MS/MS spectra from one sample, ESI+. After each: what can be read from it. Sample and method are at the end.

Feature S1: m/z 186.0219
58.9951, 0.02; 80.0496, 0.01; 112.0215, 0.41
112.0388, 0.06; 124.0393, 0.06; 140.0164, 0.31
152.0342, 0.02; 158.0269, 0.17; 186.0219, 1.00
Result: The ion is C7H8NO3S+. Elutes at 7.6 min.
Annotated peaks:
- 186.0219 C7H8NO3S+ precursor
- 158.0269 C6H8NO2S+
- 152.0342 C7H6NO3+
- 140.0164 C6H6NOS+
- 124.0393 C6H6NO2+
- 112.0388 C5H6NO2+
- 112.0215 C5H6NS+
- 58.9951 C2H3S+

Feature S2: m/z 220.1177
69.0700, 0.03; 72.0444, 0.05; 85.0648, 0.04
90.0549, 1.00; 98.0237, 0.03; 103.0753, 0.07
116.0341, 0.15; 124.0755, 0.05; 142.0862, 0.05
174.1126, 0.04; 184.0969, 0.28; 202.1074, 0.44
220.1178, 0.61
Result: [M+H]+ of pantothenic acid (C9H17NO5); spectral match. CC(C)(CO)C(O)C(=O)NCCC(=O)O. Elutes at 7.6 min.
Annotated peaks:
- 220.1178 C9H18NO5+ precursor
- 202.1074 C9H16NO4+
- 184.0969 C9H14NO3+
- 174.1126 C8H16NO3+
- 142.0862 C7H12NO2+
- 124.0755 C7H10NO+
- 116.0341 C4H6NO3+ (*C(=O)NCCC(=O)O)
- 103.0753 C5H11O2+ (*C(O)C(C)(C)CO)
- 98.0237 C4H4NO2+
- 90.0549 C3H8NO2+
- 85.0648 C5H9O+
- 72.0444 C3H6NO+
- 69.0700 C5H9+

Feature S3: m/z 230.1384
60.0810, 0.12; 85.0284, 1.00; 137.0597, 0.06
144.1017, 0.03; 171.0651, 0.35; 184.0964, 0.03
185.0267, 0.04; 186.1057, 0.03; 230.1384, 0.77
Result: Level 3: CAR 4:1 | C11H19NO4 | [M+H]+. The chain is known only by its carbons and double bonds. Elutes at 7.6 min.
Annotated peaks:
- 230.1384 C11H20NO4+ precursor
- 171.0651 C8H11O4+
- 137.0597 C8H9O2+
- 85.0284 C4H5O2+
- 60.0810 C3H10N+

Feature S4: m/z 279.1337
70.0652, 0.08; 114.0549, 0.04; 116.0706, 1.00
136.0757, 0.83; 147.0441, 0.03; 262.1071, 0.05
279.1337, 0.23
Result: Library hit: tyrosyl-proline; C14H18N2O4; [M+H]+; O=C(O)C1CCCN1C(=O)C(N)Cc1ccc(O)cc1. Belongs to Carboxylic acids and derivatives. Elutes at 7.6 min.
Annotated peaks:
- 279.1337 C14H19N2O4+ precursor
- 262.1071 C14H16NO4+
- 147.0441 C9H7O2+
- 136.0757 C8H10NO+ tyrosine immonium
- 116.0706 C5H10NO2+ (*N1CCCC1C(=O)O)
- 114.0549 C5H8NO2+ (*N1CCCC1C(=O)O)
- 70.0652 C4H8N+ pyrrolinium (proline/pyrrolidine immonium)

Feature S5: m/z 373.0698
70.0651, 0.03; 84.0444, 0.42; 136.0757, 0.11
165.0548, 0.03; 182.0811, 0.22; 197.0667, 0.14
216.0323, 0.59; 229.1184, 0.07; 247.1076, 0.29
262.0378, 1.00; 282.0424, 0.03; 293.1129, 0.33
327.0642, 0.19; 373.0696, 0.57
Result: Tentative composition C14H17N2O8S+. Elutes at 7.7 min.
Annotated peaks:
- 373.0696 C14H17N2O8S+ precursor
- 327.0642 C13H15N2O6S+
- 293.1129 C14H17N2O5+
- 262.0378 C9H12NO6S+
- 247.1076 C13H15N2O3+
- 216.0323 C8H10NO4S+
- 182.0811 C9H12NO3+
- 136.0757 C8H10NO+
- 84.0444 C4H6NO+

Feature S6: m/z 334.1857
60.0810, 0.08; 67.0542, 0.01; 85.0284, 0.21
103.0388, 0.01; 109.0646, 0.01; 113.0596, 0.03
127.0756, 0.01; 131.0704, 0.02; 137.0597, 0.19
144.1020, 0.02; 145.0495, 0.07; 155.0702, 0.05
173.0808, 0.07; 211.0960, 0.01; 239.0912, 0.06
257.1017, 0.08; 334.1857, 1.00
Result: The ion is C15H28NO7+. Elutes at 7.7 min.
Annotated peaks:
- 334.1857 C15H28NO7+ precursor
- 257.1017 C12H17O6+
- 239.0912 C12H15O5+
- 173.0808 C8H13O4+
- 155.0702 C8H11O3+
- 145.0495 C6H9O4+
- 144.1020 C7H14NO2+
- 137.0597 C8H9O2+
- 131.0704 C6H11O3+
- 113.0596 C6H9O2+
- 109.0646 C7H9O+
- 85.0284 C4H5O2+
- 60.0810 C3H10N+

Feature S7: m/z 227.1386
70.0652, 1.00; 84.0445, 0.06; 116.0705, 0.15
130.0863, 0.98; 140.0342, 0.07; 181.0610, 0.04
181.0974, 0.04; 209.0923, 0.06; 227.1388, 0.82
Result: Ion C11H19N2O3+, likely [M+H]+ of C11H18N2O3; structure open. Class: Carboxylic acids and derivatives. Elutes at 7.7 min.
Annotated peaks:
- 227.1388 C11H19N2O3+ precursor
- 181.0974 C9H13N2O2+
- 140.0342 C6H6NO3+
- 130.0863 C6H12NO2+
- 116.0705 C5H10NO2+
- 84.0445 C4H6NO+
- 70.0652 C4H8N+

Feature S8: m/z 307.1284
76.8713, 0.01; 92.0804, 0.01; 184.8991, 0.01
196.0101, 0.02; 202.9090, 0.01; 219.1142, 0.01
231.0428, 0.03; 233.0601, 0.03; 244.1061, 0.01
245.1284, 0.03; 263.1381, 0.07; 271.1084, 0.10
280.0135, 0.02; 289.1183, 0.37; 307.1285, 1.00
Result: The ion is C15H19N2O5+. Elutes at 7.7 min.
Annotated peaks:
- 307.1285 C15H19N2O5+ precursor
- 289.1183 C15H17N2O4+
- 271.1084 C15H15N2O3+
- 263.1381 C14H19N2O3+
- 245.1284 C14H17N2O2+

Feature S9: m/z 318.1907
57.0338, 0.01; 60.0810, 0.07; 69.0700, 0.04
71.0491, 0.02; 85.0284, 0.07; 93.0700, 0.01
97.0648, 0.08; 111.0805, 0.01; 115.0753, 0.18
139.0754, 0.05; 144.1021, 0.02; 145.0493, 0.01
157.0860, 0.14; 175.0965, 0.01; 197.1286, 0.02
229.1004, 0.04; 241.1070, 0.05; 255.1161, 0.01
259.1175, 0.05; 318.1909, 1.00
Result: acylcarnitine; CAR 8:1;O2; C15H27NO6; [M+H]+. Elutes at 7.7 min.
Annotated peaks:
- 318.1909 C15H28NO6+ precursor
- 259.1175 C12H19O6+
- 241.1070 C12H17O5+
- 175.0965 C8H15O4+
- 157.0860 C8H13O3+
- 145.0493 C6H9O4+
- 144.1021 C7H14NO2+
- 139.0754 C8H11O2+
- 115.0753 C6H11O2+
- 111.0805 C7H11O+
- 97.0648 C6H9O+
- 93.0700 C7H9+
- 85.0284 C4H5O2+
- 71.0491 C4H7O+
- 69.0700 C5H9+
- 60.0810 C3H10N+
- 57.0338 C3H5O+

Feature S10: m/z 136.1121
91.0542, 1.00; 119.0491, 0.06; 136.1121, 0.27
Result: The ion is C9H14N+. Elutes at 7.7 min.
Annotated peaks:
- 136.1121 C9H14N+ precursor
- 91.0542 C7H7+

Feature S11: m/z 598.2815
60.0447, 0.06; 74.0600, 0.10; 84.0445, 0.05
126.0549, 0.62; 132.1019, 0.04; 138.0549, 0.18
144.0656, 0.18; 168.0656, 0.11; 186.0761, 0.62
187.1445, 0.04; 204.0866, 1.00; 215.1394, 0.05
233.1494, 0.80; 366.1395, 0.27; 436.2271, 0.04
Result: Ion C24H44N3O14+, likely [M+H]+ of C24H43N3O14; structure open. Class: Organooxygen compounds. Elutes at 7.7 min.
Structure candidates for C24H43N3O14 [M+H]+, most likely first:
- CCC(C)C(NC(=O)C(N)C(C)OC1OC(CO)C(O)C(OC2OC(CO)C(O)C(O)C2O)C1NC(C)=O)C(=O)O (in silico), p=8%
- CC(=O)NC1C(OC(C)C(N)C(=O)NC(CC(C)C)C(=O)O)OC(CO)C(O)C1OC1OC(CO)C(O)C(O)C1O (in silico), p=4%
- not listed, p=88%
Annotated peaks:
- 436.2271 C18H34N3O9+
- 366.1395 C14H24NO10+
- 233.1494 C10H21N2O4+
- 215.1394 C10H19N2O3+
- 204.0866 C8H14NO5+
- 187.1445 C9H19N2O2+
- 186.0761 C8H12NO4+
- 168.0656 C8H10NO3+
- 144.0656 C6H10NO3+
- 138.0549 C7H8NO2+
- 126.0549 C6H8NO2+
- 84.0445 C4H6NO+
- 74.0600 C3H8NO+
- 60.0447 C2H6NO+

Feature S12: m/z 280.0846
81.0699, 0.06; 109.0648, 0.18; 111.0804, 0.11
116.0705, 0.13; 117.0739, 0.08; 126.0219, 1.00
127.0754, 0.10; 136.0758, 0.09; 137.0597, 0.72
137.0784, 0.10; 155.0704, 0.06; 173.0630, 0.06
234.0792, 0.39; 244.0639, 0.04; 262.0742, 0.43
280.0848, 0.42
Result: Ion C10H18NO6S+, likely [M+H]+ of C10H17NO6S; structure open. Elutes at 7.7 min.
Annotated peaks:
- 280.0848 C10H18NO6S+ precursor
- 262.0742 C10H16NO5S+
- 244.0639 C10H14NO4S+
- 234.0792 C9H16NO4S+
- 173.0630 C8H13O2S+
- 155.0704 C8H11O3+
- 137.0597 C8H9O2+
- 136.0758 C8H10NO+
- 127.0754 C7H11O2+
- 126.0219 C2H8NO3S+
- 117.0739 C6H13S+
- 116.0705 C5H10NO2+
- 111.0804 C7H11O+
- 109.0648 C7H9O+
- 81.0699 C6H9+

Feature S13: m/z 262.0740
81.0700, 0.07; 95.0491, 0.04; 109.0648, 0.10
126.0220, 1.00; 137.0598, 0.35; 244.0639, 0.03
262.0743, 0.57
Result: The ion is C10H16NO5S+. Elutes at 7.7 min.
Annotated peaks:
- 262.0743 C10H16NO5S+ precursor
- 137.0598 C8H9O2+
- 126.0220 C2H8NO3S+
- 109.0648 C7H9O+
- 95.0491 C6H7O+
- 81.0700 C6H9+

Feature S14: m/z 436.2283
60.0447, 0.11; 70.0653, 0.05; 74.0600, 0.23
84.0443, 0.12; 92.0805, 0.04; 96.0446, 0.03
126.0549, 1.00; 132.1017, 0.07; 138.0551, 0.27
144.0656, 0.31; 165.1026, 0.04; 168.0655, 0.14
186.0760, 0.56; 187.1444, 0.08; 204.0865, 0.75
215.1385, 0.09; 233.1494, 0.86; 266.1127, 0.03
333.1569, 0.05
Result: Ion C18H34N3O9+, likely [M+H]+ of C18H33N3O9; structure open. Class: Organooxygen compounds. Elutes at 7.7 min.
Structure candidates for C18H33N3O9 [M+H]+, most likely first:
- CC(=O)NC1C(OC(C)C(N)C(=O)NC(CC(C)C)C(=O)O)OC(CO)C(O)C1O (in silico), p=10%
- CCC(C)C(NC(=O)C(N)C(C)OC1OC(CO)C(O)C(O)C1NC(C)=O)C(=O)O (in silico), p=6%
- not listed, p=84%
Annotated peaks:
- 233.1494 C10H21N2O4+
- 215.1385 C10H19N2O3+
- 204.0865 C8H14NO5+
- 187.1444 C9H19N2O2+
- 186.0760 C8H12NO4+
- 168.0655 C8H10NO3+
- 144.0656 C6H10NO3+
- 138.0551 C7H8NO2+
- 132.1017 C6H14NO2+
- 126.0549 C6H8NO2+
- 84.0443 C4H6NO+
- 74.0600 C3H8NO+
- 70.0653 C4H8N+
- 60.0447 C2H6NO+

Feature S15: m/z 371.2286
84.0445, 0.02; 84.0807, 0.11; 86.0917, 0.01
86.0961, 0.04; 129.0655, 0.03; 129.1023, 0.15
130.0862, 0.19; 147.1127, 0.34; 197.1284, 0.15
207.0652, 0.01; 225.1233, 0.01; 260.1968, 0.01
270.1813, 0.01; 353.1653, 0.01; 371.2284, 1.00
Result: Level 3: related to the [M+H]+ ion of PyroGlu-Pro-Lys, NCCCCC(NC(=O)C1CCCN1C(=O)C1CCC(=O)N1)C(=O)O, with +CH4 (+16.0313 Da). 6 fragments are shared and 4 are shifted. Likely C17H30N4O5, observed as [M+H]+. Treat the relationship as a lead only. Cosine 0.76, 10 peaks. Elutes at 7.7 min.
Annotated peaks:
- 371.2284 C17H31N4O5+ precursor
- 260.1968 C12H26N3O3+
- 225.1233 C11H17N2O3+
- 197.1284 C10H17N2O2+
- 147.1127 C6H15N2O2+
- 130.0862 C6H12NO2+
- 129.1023 C6H13N2O+
- 86.0961 C5H12N+
- 84.0807 C5H10N+
- 84.0445 C4H6NO+

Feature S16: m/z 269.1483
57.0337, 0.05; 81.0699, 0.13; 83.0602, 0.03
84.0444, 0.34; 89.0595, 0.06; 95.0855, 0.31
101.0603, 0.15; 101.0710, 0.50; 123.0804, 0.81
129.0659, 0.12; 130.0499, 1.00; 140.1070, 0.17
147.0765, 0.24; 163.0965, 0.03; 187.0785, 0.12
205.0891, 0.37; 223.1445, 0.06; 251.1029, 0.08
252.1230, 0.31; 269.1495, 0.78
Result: Level 3: related to the [M+H]+ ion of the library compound, CCCCC=CC(=O)NC(CCC(N)=O)C(=O)O, with +C (+12.0000 Da). (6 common, 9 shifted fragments) So [M+H]+ of C13H20N2O4. The link is tentative. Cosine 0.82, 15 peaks. Elutes at 7.7 min.
Annotated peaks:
- 269.1495 C13H21N2O4+ precursor
- 252.1230 C13H18NO4+
- 223.1445 C12H19N2O2+
- 147.0765 C5H11N2O3+
- 140.1070 C8H14NO+
- 130.0499 C5H8NO3+
- 129.0659 C5H9N2O2+
- 123.0804 C8H11O+
- 101.0710 C4H9N2O+
- 95.0855 C7H11+
- 84.0444 C4H6NO+
- 83.0602 C4H7N2+
- 81.0699 C6H9+

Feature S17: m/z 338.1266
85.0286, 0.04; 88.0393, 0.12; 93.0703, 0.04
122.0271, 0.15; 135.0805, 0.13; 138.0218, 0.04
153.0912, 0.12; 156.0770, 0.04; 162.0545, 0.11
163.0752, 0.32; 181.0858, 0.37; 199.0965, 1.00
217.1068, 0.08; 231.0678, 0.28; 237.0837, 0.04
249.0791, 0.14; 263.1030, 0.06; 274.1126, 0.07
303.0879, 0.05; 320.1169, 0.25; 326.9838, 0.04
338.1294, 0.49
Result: Level 4: C13H23NO7S | [M+H]+. Elutes at 7.7 min.
Annotated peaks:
- 338.1294 C13H24NO7S+ precursor
- 320.1169 C13H22NO6S+
- 249.0791 C10H17O5S+
- 231.0678 C10H15O4S+
- 217.1068 C10H17O5+
- 199.0965 C10H15O4+
- 181.0858 C10H13O3+
- 163.0752 C10H11O2+
- 162.0545 C9H8NO2+
- 153.0912 C9H13O2+
- 138.0218 C3H8NO3S+
- 135.0805 C9H11O+
- 122.0271 C3H8NO2S+
- 93.0703 C7H9+
- 88.0393 C3H6NO2+
- 85.0286 C4H5O2+

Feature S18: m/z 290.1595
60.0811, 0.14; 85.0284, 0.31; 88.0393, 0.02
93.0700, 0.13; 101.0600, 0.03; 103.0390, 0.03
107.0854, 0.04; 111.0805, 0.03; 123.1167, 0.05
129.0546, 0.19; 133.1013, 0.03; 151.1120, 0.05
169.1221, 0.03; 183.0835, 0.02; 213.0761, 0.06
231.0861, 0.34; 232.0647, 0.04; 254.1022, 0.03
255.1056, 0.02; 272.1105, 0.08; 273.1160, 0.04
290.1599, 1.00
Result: CAR 6:1;O2, C13H23NO6, [M+H]+; acylcarnitine by its class-specific fragments. Only the carbons, unsaturation and extra oxygens of the chain are known. Elutes at 7.7 min.
Annotated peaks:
- 290.1599 C13H24NO6+ precursor
- 231.0861 C10H15O6+
- 213.0761 C10H13O5+
- 169.1221 C10H17O2+
- 151.1120 C10H15O+
- 133.1013 C10H13+
- 129.0546 C6H9O3+
- 123.1167 C9H15+
- 111.0805 C7H11O+
- 107.0854 C8H11+
- 103.0390 C4H7O3+
- 101.0600 C5H9O2+
- 93.0700 C7H9+
- 88.0393 C3H6NO2+
- 85.0284 C4H5O2+
- 60.0811 C3H10N+

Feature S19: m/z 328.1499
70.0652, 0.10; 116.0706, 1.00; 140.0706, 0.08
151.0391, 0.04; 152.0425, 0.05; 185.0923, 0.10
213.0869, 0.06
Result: Ion C14H22N3O6+, likely [M+H]+ of C14H21N3O6; structure open. Elutes at 7.7 min.
Structure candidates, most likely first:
- CC(O)C(NC(=O)C1CCC(=O)N1)C(=O)N1CCCC1C(=O)O as [M+H]+ (in silico), p=16%
- Glu-Thr-Pro, CC(O)C(NC(=O)C(N)CCC(=O)O)C(=O)N1CCCC1C(=O)O as [M+H-H2O]+, p=5%
- not listed, p=79%
Annotated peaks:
- 213.0869 C9H13N2O4+
- 185.0923 C8H13N2O3+
- 151.0391 C8H7O3+
- 140.0706 C7H10NO2+
- 116.0706 C5H10NO2+
- 70.0652 C4H8N+

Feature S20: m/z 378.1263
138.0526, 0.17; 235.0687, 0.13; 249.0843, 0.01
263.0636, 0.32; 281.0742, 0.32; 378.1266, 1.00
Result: Ion C15H21N3NaO7+, likely [M+Na]+ of C15H21N3O7; structure open. Elutes at 7.8 min.
Structure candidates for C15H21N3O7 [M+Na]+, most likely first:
- O=C(O)CCC(NC(=O)C1CCC(=O)N1)C(=O)N1CCCC1C(=O)O (in silico), p=20%
- not listed, p=80%
Annotated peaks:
- 378.1266 C15H21N3NaO7+ precursor
- 281.0742 C10H14N2NaO6+
- 263.0636 C10H12N2NaO5+
- 235.0687 C9H12N2NaO4+
- 138.0526 C5H9NNaO2+

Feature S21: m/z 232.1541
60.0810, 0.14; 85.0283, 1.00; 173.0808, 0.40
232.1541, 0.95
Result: CAR 4:0, C11H22NO4, [M]+ (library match). Elutes at 7.8 min.
Annotated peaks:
- 232.1541 C11H22NO4+ precursor
- 173.0808 C8H13O4+
- 85.0283 C4H5O2+
- 60.0810 C3H10N+

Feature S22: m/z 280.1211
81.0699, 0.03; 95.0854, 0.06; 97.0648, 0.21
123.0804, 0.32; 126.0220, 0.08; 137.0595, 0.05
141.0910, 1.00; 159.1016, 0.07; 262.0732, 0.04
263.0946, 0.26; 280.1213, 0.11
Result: The ion is C11H22NO5S+. Class: Carboxylic acids and derivatives. Elutes at 7.8 min.
Annotated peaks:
- 280.1213 C11H22NO5S+ precursor
- 263.0946 C11H19O5S+
- 159.1016 C8H15O3+
- 141.0910 C8H13O2+
- 137.0595 C8H9O2+
- 126.0220 C2H8NO3S+
- 123.0804 C8H11O+
- 97.0648 C6H9O+
- 95.0854 C7H11+

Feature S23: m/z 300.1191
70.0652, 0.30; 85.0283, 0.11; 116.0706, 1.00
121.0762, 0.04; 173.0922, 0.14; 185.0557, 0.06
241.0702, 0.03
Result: Ion C12H18N3O6+, likely [M+H]+ of C12H17N3O6; structure open. Class: Carboxylic acids and derivatives. Elutes at 7.8 min.
Annotated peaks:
- 185.0557 C7H9N2O4+
- 173.0922 C7H13N2O3+
- 121.0762 C7H9N2+
- 116.0706 C5H10NO2+
- 85.0283 C4H5O2+
- 70.0652 C4H8N+

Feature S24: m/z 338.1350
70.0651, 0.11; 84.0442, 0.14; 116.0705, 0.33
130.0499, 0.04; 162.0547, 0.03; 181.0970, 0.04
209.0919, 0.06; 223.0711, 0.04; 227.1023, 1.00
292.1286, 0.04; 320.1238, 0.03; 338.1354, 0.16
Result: The ion is C15H20N3O6+. Elutes at 7.8 min.
Annotated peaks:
- 338.1354 C15H20N3O6+ precursor
- 227.1023 C10H15N2O4+
- 209.0919 C10H13N2O3+
- 181.0970 C9H13N2O2+
- 130.0499 C5H8NO3+
- 116.0705 C5H10NO2+
- 84.0442 C4H6NO+
- 70.0651 C4H8N+

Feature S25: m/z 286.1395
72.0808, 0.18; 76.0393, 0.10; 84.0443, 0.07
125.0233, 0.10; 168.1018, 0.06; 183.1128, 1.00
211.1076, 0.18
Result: The ion is C12H20N3O5+. Elutes at 7.8 min.
Structure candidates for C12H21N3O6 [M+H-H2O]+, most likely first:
- Glu-Val-Gly, CC(C)C(NC(=O)C(N)CCC(=O)O)C(=O)NCC(=O)O, p=19%
- not listed, p=81%
Annotated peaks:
- 211.1076 C10H15N2O3+
- 183.1128 C9H15N2O2+
- 168.1018 C9H14NO2+
- 125.0233 C6H5O3+
- 84.0443 C4H6NO+
- 76.0393 C2H6NO2+
- 72.0808 C4H10N+

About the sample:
Organism: Homo sapiens
Material: meconium
Method: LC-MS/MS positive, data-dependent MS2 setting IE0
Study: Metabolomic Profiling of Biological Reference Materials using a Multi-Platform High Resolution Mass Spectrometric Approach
Tags: Metabolomics, Biofluid
